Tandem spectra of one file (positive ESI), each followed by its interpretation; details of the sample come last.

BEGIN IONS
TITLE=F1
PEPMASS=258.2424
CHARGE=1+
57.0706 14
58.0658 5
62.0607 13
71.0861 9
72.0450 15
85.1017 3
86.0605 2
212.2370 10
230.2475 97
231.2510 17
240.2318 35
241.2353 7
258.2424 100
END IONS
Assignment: C15H32NO2+; most likely C15H31NO2 as [M+H]+. No structure assigned. Likely class: Carboxylic acids and derivatives. Confidence 0.93. RT 5.4 min.
Structure candidates for C15H31NO2 [M+H]+, most likely first: 20% CCCCCCCCCCCCN(C=O)CCO (in silico); 80% other
Peak assignments: 258.2424 precursor; 240.2318 C15H30NO+ loss of H2O; 230.2475 C14H32NO+ loss of CO; 212.2370 C14H30N+ loss of CH2O2; 72.0450 C3H6NO+; 71.0861 C5H11+; 62.0607 C2H8NO+; 58.0658 C3H8N+; 57.0706 C4H9+

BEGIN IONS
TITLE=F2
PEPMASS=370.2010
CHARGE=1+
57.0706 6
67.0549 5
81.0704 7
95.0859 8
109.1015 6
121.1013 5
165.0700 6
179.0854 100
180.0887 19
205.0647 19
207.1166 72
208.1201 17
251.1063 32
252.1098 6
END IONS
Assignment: Ion formula C22H28NO4+; adduct and structure open. Confidence 0.92. RT 5.4 min.
Peak assignments: 251.1063 C17H15O2+; 207.1166 C16H15+; 179.0854 C14H11+; 165.0700 C13H9+; 121.1013 C9H13+; 109.1015 C8H13+; 95.0859 C7H11+; 81.0704 C6H9+; 67.0549 C5H7+; 57.0706 C4H9+

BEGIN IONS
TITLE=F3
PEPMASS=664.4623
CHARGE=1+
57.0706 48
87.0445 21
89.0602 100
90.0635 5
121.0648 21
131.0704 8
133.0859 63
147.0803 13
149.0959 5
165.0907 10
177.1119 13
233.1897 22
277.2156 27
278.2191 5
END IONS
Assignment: C34H66NO11+; most likely C34H62O11 as [M+NH4]+. No structure assigned. Confidence 0.99. RT 5.4 min.
Structure candidates for C34H62O11 [M+NH4]+, most likely first: 48% Oxtoxynol-10, CC(C)(C)CC(C)(C)c1ccc(OCCOCCOCCOCCOCCOCCOCCOCCOCCOCCO)cc1; 10% CCCCCCCCc1ccc(OCCOCCOCCOCCOCCOCCOCCOCCOCCOCCO)cc1; 42% other
Peak assignments: 233.1897 C16H25O+; 177.1119 C8H17O4+; 165.0907 C10H13O2+; 149.0959 C10H13O+; 147.0803 C10H11O+; 133.0859 C6H13O3+; 131.0704 C6H11O3+; 121.0648 C8H9O+; 89.0602 C4H9O2+; 87.0445 C4H7O2+; 57.0706 C4H9+

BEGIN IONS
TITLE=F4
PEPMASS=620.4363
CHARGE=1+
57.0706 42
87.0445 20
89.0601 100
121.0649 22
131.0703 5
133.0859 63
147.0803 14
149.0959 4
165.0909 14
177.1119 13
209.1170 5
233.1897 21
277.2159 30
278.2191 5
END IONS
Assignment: C32H62NO10+; most likely C32H58O10 as [M+NH4]+. No structure assigned. Confidence 0.99. RT 5.4 min.
Structure candidates for C32H58O10 [M+NH4]+, most likely first: 48% Igepal CA, CC(C)(C)CC(C)(C)c1ccc(OCCOCCOCCOCCOCCOCCOCCOCCOCCO)cc1; 10% CCCCCCCCc1ccc(OCCOCCOCCOCCOCCOCCOCCOCCOCCO)cc1; 42% other
Peak assignments: 277.2159 C18H29O2+; 233.1897 C16H25O+; 209.1170 C12H17O3+; 177.1119 C8H17O4+; 165.0909 C10H13O2+; 149.0959 C10H13O+; 147.0803 C10H11O+; 133.0859 C6H13O3+; 131.0703 C6H11O3+; 121.0649 C8H9O+; 89.0601 C4H9O2+; 87.0445 C4H7O2+; 57.0706 C4H9+

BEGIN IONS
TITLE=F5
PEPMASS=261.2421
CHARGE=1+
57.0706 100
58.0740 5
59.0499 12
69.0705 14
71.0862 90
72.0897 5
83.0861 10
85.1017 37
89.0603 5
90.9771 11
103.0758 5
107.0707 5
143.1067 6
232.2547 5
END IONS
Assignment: C15H33O3+; most likely C15H32O3 as [M+H]+. No structure assigned. Confidence 0.97. RT 5.4 min.
Peak assignments: 143.1067 C8H15O2+; 107.0707 C4H11O3+; 103.0758 C5H11O2+; 85.1017 C6H13+; 83.0861 C6H11+; 71.0862 C5H11+; 69.0705 C5H9+; 59.0499 C3H7O+; 57.0706 C4H9+

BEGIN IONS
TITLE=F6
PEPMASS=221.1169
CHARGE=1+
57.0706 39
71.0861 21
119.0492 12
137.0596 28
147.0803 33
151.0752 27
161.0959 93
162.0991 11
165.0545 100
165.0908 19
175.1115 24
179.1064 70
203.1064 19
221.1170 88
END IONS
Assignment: Ion formula C13H17O3+; adduct and structure open. Confidence 1.00. RT 5.5 min.
Peak assignments: 221.1170 precursor; 203.1064 C13H15O2+ loss of H2O; 179.1064 C11H15O2+ loss of C2H2O; 175.1115 C12H15O+ loss of CH2O2; 165.0908 C10H13O2+ loss of C3H4O; 165.0545 C9H9O3+ loss of C4H8; 161.0959 C11H13O+ loss of C2H4O2; 151.0752 C9H11O2+ loss of C4H6O; 147.0803 C10H11O+ loss of C3H6O2; 137.0596 C8H9O2+ loss of C5H8O; 119.0492 C8H7O+; 71.0861 C5H11+; 57.0706 C4H9+

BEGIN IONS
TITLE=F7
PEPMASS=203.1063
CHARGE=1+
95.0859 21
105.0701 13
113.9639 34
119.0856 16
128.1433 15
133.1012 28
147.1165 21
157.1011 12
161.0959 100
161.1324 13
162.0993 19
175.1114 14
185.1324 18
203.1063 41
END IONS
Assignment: Ion formula C13H15O2+; adduct and structure open. Confidence 0.99. RT 5.5 min.
Peak assignments: 203.1063 precursor; 175.1114 C12H15O+ loss of CO; 161.0959 C11H13O+ loss of C2H2O; 157.1011 C12H13+ loss of CH2O2; 147.1165 C11H15+ loss of C2O2; 133.1012 C10H13+ loss of C3H2O2; 119.0856 C9H11+ loss of C4H4O2; 105.0701 C8H9+ loss of C5H6O2; 95.0859 C7H11+

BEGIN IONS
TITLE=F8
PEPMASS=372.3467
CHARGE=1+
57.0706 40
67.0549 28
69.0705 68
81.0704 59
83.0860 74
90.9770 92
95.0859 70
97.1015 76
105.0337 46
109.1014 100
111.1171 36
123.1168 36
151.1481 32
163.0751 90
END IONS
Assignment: C22H46NO3+; most likely C22H42O3 as [M+NH4]+. No structure assigned. Confidence 0.92. RT 5.5 min.
Peak assignments: 151.1481 C11H19+; 123.1168 C9H15+; 111.1171 C8H15+; 109.1014 C8H13+; 97.1015 C7H13+; 95.0859 C7H11+; 83.0860 C6H11+; 81.0704 C6H9+; 69.0705 C5H9+; 67.0549 C5H7+; 57.0706 C4H9+

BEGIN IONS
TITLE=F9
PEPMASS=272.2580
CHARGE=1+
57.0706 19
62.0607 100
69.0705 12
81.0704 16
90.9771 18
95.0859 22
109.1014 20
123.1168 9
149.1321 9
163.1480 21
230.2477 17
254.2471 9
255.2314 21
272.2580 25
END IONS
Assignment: N-acylethanolamine; NAE 14:0; C16H33NO2; [M+H]+. RT 5.5 min.
Peak assignments: 272.2580 precursor; 255.2314 C16H31O2+ loss of NH3; 230.2477 C14H32NO+ loss of C2H2O; 149.1321 C11H17+; 123.1168 C9H15+; 109.1014 C8H13+; 95.0859 C7H11+; 81.0704 C6H9+; 69.0705 C5H9+; 62.0607 C2H8NO+; 57.0706 C4H9+

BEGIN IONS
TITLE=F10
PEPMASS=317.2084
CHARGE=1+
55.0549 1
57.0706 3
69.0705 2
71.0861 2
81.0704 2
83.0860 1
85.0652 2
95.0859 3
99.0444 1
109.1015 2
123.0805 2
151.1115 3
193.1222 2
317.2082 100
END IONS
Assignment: Ion formula C18H30NaO3+; adduct and structure open. Another ion of the same compound would help confirm this. Confidence 0.97. RT 5.5 min.
Peak assignments: 317.2082 precursor; 193.1222 C12H17O2+; 151.1115 C10H15O+; 123.0805 C8H11O+; 109.1015 C8H13+; 99.0444 C5H7O2+; 95.0859 C7H11+; 85.0652 C5H9O+; 83.0860 C6H11+; 81.0704 C6H9+; 71.0861 C5H11+; 69.0705 C5H9+; 57.0706 C4H9+; 55.0549 C4H7+

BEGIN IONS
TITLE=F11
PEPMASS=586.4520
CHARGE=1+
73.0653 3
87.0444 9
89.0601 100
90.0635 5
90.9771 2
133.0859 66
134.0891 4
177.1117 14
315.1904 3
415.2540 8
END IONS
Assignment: C29H64NO10+; most likely C29H60O10 as [M+NH4]+. No structure assigned. Confidence 0.95. RT 5.5 min.
Structure candidates for C29H60O10 [M+NH4]+, most likely first: 17% CCCCCCCCCCCOCCOCCOCCOCCOCCOCCOCCOCCOCCO; 5% CCCCCCCCCC(C)OCCOCCOCCOCCOCCOCCOCCOCCOCCO (in silico); 78% other
Peak assignments: 415.2540 C18H39O10+; 177.1117 C8H17O4+; 133.0859 C6H13O3+; 89.0601 C4H9O2+; 87.0444 C4H7O2+

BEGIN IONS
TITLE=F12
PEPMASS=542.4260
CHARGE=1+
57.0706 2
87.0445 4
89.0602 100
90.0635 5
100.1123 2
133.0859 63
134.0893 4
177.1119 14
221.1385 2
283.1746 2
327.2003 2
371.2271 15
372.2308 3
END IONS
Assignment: C27H60NO9+; most likely C27H56O9 as [M+NH4]+. No structure assigned. Confidence 0.98. RT 5.5 min.
Structure candidates for C27H56O9 [M+NH4]+, most likely first: 18% CCCCCCCCCCCOCCOCCOCCOCCOCCOCCOCCOCCO; 10% CCCCCCCCCC(C)OCCOCCOCCOCCOCCOCCOCCOCCO (in silico); 4% CCCCCCCCC(CC)OCCOCCOCCOCCOCCOCCOCCOCCO (in silico); 68% other
Peak assignments: 177.1119 C8H17O4+; 133.0859 C6H13O3+; 89.0602 C4H9O2+

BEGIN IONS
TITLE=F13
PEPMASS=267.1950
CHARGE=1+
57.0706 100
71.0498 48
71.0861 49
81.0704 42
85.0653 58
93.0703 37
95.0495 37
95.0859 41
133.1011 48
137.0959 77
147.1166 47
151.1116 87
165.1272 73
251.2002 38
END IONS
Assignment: Ion formula C16H27O3+; adduct and structure open. Confidence 1.00. RT 5.6 min.
Peak assignments: 165.1272 C11H17O+; 151.1116 C10H15O+; 147.1166 C11H15+; 137.0959 C9H13O+; 133.1011 C10H13+; 95.0859 C7H11+; 95.0495 C6H7O+; 93.0703 C7H9+; 85.0653 C5H9O+; 81.0704 C6H9+; 71.0861 C5H11+; 71.0498 C4H7O+; 57.0706 C4H9+

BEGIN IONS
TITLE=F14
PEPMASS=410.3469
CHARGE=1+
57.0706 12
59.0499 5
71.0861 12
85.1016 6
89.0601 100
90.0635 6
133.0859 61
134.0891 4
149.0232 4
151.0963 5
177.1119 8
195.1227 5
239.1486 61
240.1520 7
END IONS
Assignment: C21H48NO6+; most likely C21H44O6 as [M+NH4]+. No structure assigned. Likely class: Organooxygen compounds. Confidence 0.97. RT 5.6 min.
Structure candidates for C21H44O6 [M+NH4]+, most likely first: 43% 2-[2-[2-[2-(2-undecoxyethoxy)ethoxy]ethoxy]ethoxy]ethanol, CCCCCCCCCCCOCCOCCOCCOCCOCCO; 19% CCCCCCCCCC(C)OCCOCCOCCOCCOCCO; 6% CCCCCCCCC(CC)OCCOCCOCCOCCOCCO; 32% other
Peak assignments: 239.1486 C10H23O6+; 195.1227 C8H19O5+; 151.0963 C6H15O4+; 85.1016 C6H13+; 71.0861 C5H11+; 59.0499 C3H7O+; 57.0706 C4H9+

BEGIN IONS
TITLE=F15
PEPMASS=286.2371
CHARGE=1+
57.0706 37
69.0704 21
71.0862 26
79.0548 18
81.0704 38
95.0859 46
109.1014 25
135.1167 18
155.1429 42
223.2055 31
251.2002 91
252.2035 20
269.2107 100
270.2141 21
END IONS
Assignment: C16H32NO3+; most likely C16H28O3 as [M+NH4]+. No structure assigned. Confidence 0.94. RT 5.6 min.
Peak assignments: 269.2107 C16H29O3+ loss of NH3; 251.2002 C16H27O2+ loss of H2O + NH3; 223.2055 C15H27O+ loss of CH5NO2; 155.1429 C10H19O+; 135.1167 C10H15+; 109.1014 C8H13+; 95.0859 C7H11+; 81.0704 C6H9+; 79.0548 C6H7+; 71.0862 C5H11+; 69.0704 C5H9+; 57.0706 C4H9+

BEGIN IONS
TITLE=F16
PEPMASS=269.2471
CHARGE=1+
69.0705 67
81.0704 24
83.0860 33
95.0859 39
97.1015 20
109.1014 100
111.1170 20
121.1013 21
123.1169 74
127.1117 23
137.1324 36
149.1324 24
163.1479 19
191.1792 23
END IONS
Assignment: Ion formula C17H33O2+; adduct and structure open. Confidence 1.00. RT 5.6 min.
Peak assignments: 191.1792 C14H23+ loss of C3H10O2; 137.1324 C10H17+; 127.1117 C8H15O+; 123.1169 C9H15+; 121.1013 C9H13+; 111.1170 C8H15+; 109.1014 C8H13+; 97.1015 C7H13+; 95.0859 C7H11+; 83.0860 C6H11+; 81.0704 C6H9+; 69.0705 C5H9+

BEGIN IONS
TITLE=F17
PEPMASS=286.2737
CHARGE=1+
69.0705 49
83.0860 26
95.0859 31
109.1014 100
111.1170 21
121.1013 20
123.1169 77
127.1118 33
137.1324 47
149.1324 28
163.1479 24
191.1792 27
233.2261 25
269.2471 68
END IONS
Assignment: C17H36NO2+; most likely C17H32O2 as [M+NH4]+. No structure assigned. Confidence 0.96. RT 5.6 min.
Peak assignments: 269.2471 C17H33O2+ loss of NH3; 233.2261 C17H29+ loss of 2 H2O + NH3; 191.1792 C14H23+ loss of C3H13NO2; 149.1324 C11H17+; 137.1324 C10H17+; 127.1118 C8H15O+; 123.1169 C9H15+; 121.1013 C9H13+; 111.1170 C8H15+; 109.1014 C8H13+; 95.0859 C7H11+; 83.0860 C6H11+; 69.0705 C5H9+

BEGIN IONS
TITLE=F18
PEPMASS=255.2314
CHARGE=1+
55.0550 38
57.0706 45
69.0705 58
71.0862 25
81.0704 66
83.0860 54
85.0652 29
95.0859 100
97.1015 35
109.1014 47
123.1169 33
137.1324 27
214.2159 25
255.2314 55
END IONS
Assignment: Ion formula C16H31O2+; adduct and structure open. Confidence 1.00. RT 5.7 min.
Peak assignments: 255.2314 precursor; 137.1324 C10H17+; 123.1169 C9H15+; 109.1014 C8H13+; 97.1015 C7H13+; 95.0859 C7H11+; 85.0652 C5H9O+; 83.0860 C6H11+; 81.0704 C6H9+; 71.0862 C5H11+; 69.0705 C5H9+; 57.0706 C4H9+; 55.0550 C4H7+

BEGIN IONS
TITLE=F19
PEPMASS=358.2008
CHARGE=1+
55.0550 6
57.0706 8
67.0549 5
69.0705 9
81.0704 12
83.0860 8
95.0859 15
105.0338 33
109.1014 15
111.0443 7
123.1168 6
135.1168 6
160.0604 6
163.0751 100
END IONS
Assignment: Ion formula C21H28NO4+; adduct and structure open. Confidence 0.98. RT 5.7 min.
Peak assignments: 163.0751 C10H11O2+; 160.0604 C6H10NO4+; 135.1168 C10H15+; 123.1168 C9H15+; 111.0443 C6H7O2+; 109.1014 C8H13+; 105.0338 C7H5O+; 95.0859 C7H11+; 83.0860 C6H11+; 81.0704 C6H9+; 69.0705 C5H9+; 67.0549 C5H7+; 57.0706 C4H9+; 55.0550 C4H7+

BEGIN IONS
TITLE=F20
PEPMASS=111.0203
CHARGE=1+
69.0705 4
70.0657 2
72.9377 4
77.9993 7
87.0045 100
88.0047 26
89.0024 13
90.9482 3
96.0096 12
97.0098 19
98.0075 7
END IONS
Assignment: No confident match or formula. RT 5.7 min.

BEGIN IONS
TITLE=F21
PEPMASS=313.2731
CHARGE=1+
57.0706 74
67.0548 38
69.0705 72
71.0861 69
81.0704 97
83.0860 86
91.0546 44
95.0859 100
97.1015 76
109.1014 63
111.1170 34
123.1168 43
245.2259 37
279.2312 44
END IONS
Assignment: Ion formula C19H37O3+; adduct and structure open. Confidence 1.00. RT 5.8 min.
Peak assignments: 245.2259 C18H29+ loss of CH8O3; 123.1168 C9H15+; 111.1170 C8H15+; 109.1014 C8H13+; 97.1015 C7H13+; 95.0859 C7H11+; 91.0546 C7H7+; 83.0860 C6H11+; 81.0704 C6H9+; 71.0861 C5H11+; 69.0705 C5H9+; 67.0548 C5H7+; 57.0706 C4H9+

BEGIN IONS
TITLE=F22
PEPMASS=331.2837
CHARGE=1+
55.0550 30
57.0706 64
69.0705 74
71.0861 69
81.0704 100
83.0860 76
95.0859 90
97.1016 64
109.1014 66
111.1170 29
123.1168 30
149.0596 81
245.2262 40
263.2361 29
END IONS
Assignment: C19H39O4+; most likely C19H38O4 as [M+H]+. No structure assigned. Confidence 0.99. RT 5.8 min.
Peak assignments: 245.2262 C18H29+ loss of CH10O4; 123.1168 C9H15+; 111.1170 C8H15+; 109.1014 C8H13+; 97.1016 C7H13+; 95.0859 C7H11+; 83.0860 C6H11+; 81.0704 C6H9+; 71.0861 C5H11+; 69.0705 C5H9+; 57.0706 C4H9+; 55.0550 C4H7+

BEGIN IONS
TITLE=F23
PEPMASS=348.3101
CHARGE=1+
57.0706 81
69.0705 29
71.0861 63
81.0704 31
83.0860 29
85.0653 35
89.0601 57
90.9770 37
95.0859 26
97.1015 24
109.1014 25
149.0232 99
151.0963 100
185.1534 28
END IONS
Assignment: C19H42NO4+; most likely C19H38O4 as [M+NH4]+. No structure assigned. Confidence 0.98. RT 5.8 min.
Peak assignments: 185.1534 C11H21O2+; 151.0963 C6H15O4+; 109.1014 C8H13+; 97.1015 C7H13+; 95.0859 C7H11+; 85.0653 C5H9O+; 83.0860 C6H11+; 81.0704 C6H9+; 71.0861 C5H11+; 69.0705 C5H9+; 57.0706 C4H9+

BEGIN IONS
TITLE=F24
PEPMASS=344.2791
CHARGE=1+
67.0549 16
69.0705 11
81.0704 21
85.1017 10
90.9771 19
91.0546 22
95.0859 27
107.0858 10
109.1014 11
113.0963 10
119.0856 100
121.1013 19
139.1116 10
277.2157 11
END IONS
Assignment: C19H38NO4+; most likely C19H34O4 as [M+NH4]+. No structure assigned. Confidence 0.94. RT 5.9 min.
Peak assignments: 139.1116 C9H15O+; 121.1013 C9H13+; 119.0856 C9H11+; 113.0963 C7H13O+; 109.1014 C8H13+; 107.0858 C8H11+; 95.0859 C7H11+; 91.0546 C7H7+; 85.1017 C6H13+; 81.0704 C6H9+; 69.0705 C5H9+; 67.0549 C5H7+

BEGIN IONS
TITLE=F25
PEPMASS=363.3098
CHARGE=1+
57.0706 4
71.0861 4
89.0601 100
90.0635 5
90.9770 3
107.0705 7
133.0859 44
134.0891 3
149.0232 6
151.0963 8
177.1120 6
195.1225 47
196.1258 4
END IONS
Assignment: C20H43O5+; most likely C20H42O5 as [M+H]+. No structure assigned. Confidence 0.98. RT 5.9 min.
Structure candidates for C20H42O5 [M+H]+, most likely first: 30% 3,6,9,12-Tetraoxatetracosan-1-ol, CCCCCCCCCCCCOCCOCCOCCOCCO; 3% 2-[2-[2-[2-(3-methylundecoxy)ethoxy]ethoxy]ethoxy]ethanol, CCCCCCCCC(C)CCOCCOCCOCCOCCO; 3% 2-[2-[2-(2-dodecan-2-yloxyethoxy)ethoxy]ethoxy]ethanol, CCCCCCCCCCC(C)OCCOCCOCCOCCO; 64% other
Peak assignments: 195.1225 C8H19O5+; 151.0963 C6H15O4+; 107.0705 C4H11O3+; 57.0706 C4H9+

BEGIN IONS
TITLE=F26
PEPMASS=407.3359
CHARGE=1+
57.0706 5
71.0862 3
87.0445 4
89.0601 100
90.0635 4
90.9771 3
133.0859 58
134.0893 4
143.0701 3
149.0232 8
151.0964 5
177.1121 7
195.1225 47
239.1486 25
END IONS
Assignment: Tentative: Laureth-5 (C22H46O6, [M+H]+), CCCCCCCCCCCCOCCOCCOCCOCCOCCO, or a close isomer. Chain isomers are possible. RT 5.9 min.
Peak assignments: 239.1486 C10H23O6+; 195.1225 C8H19O5+; 151.0964 C6H15O4+; 71.0862 C5H11+; 57.0706 C4H9+

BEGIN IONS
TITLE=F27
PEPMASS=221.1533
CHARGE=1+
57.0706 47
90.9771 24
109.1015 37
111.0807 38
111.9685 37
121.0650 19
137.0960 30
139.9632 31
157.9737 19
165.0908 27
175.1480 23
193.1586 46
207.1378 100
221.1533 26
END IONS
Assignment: Ion formula C14H21O2+; adduct and structure open. Confidence 1.00. RT 5.9 min.
Structure candidates for C14H20O2 [M+H]+, most likely first: 17% 2,6-Di-tert-butyl-1,4-benzoquinone, CC(C)(C)C1=CC(=O)C=C(C(C)(C)C)C1=O; 4% CC(C)(C)C1=CC(=O)C(C(C)(C)C)=CC1=O; 79% other
Peak assignments: 221.1533 precursor; 207.1378 C13H19O2+ loss of CH2; 193.1586 C13H21O+ loss of CO; 175.1480 C13H19+ loss of CH2O2; 165.0908 C10H13O2+ loss of C4H8; 137.0960 C9H13O+ loss of C5H8O; 121.0650 C8H9O+; 111.0807 C7H11O+; 109.1015 C8H13+; 57.0706 C4H9+

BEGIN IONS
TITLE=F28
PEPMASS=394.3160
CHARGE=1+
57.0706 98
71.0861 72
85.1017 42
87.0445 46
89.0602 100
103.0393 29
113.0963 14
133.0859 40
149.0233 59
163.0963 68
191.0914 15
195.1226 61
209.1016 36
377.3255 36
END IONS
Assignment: C20H44NO6+; most likely C20H40O6 as [M+NH4]+. No structure assigned. Confidence 0.94. RT 5.9 min.
Structure candidates for C20H40O6 [M+NH4]+, most likely first: 10% CCCCCCCCCCCCOC(=O)COCCOCCOCCO (in silico); 4% 2-[2-[2-(2-dodecoxyethoxy)ethoxy]ethoxy]acetic acid, CCCCCCCCCCCCOCCOCCOCCOCC(=O)O; 86% other
Peak assignments: 209.1016 C8H17O6+; 195.1226 C8H19O5+; 191.0914 C8H15O5+; 163.0963 C7H15O4+; 133.0859 C6H13O3+; 113.0963 C7H13O+; 103.0393 C4H7O3+; 89.0602 C4H9O2+; 87.0445 C4H7O2+; 85.1017 C6H13+; 71.0861 C5H11+; 57.0706 C4H9+

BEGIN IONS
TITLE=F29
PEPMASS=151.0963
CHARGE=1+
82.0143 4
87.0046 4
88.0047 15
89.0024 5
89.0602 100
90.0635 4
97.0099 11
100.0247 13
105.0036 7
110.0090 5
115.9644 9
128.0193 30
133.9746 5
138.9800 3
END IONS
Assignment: Ion formula C6H15O4+; adduct and structure open. May be an in-source fragment. Confidence 1.00. RT 5.9 min.
Peak assignments: 89.0602 C4H9O2+ loss of C2H6O2

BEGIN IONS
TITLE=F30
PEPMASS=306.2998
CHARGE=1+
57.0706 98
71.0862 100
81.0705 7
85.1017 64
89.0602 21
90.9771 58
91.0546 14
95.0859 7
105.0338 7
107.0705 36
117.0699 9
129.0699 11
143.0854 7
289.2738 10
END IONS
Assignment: C17H40NO3+; most likely C17H36O3 as [M+NH4]+. No structure assigned. Confidence 0.93. RT 6.0 min.
Structure candidates for C17H36O3 [M+NH4]+, most likely first: 16% 2-(2-tridecoxyethoxy)ethanol, CCCCCCCCCCCCCOCCOCCO; 84% other
Peak assignments: 289.2738 C17H37O3+ loss of NH3; 107.0705 C4H11O3+; 95.0859 C7H11+; 85.1017 C6H13+; 81.0705 C6H9+; 71.0862 C5H11+; 57.0706 C4H9+

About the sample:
Instrument: Q Exactive
Run type: blank
Data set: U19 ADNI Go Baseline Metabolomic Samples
